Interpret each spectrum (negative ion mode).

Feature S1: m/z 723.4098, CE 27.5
78.9591 26 O3P-
83.0502 6 C5H7O-
116.9286 4
152.9960 39 C3H6O5P-
163.1131 7 C11H15O-
165.1285 4
171.0066 5 C3H8O6P-
183.1394 5 C11H19O2-
209.1187 100 C12H17O3-
227.0334 4
227.1293 8 C12H19O4-
253.2178 9 C16H29O2-
455.1687 7 C18H32O11P-
487.1957 47 C19H36O12P-
691.3861 4 C34H60O12P-
723.4117 52 C35H64O13P- precursor
-> Ion C35H64O13P-, likely [M-H]- of C35H65O13P; structure open. Class: Glycerophospholipids. Estimated probability 0.97.

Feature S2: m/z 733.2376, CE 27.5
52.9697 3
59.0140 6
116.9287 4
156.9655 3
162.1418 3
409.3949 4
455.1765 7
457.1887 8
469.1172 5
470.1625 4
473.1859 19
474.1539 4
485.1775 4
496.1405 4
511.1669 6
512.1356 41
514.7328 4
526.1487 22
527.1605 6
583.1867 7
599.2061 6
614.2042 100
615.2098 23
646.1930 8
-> No annotation.

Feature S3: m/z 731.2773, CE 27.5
71.0138 17 C3H3O2-
115.0038 8 C4H3O4-
121.0296 100 C7H5O2-
237.0409 12 C11H9O6-
-> Level 4: C33H48O18 | [M-H]-.

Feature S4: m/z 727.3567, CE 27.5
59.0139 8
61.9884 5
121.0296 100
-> Unknown.

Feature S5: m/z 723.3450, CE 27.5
59.0139 100 C2H3O2-
71.0138 14 C3H3O2-
73.0295 17 C3H5O2-
83.0139 5 C4H3O2-
101.0245 17 C4H5O3-
113.0246 5 C5H5O3-
143.0354 3
203.0565 3
-> Best ion formula, uncertain: C33H55O17-. Estimated probability 0.70.

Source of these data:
Source given for the study: Prunus persica
Mass spectrometer: Q Exactive
Project: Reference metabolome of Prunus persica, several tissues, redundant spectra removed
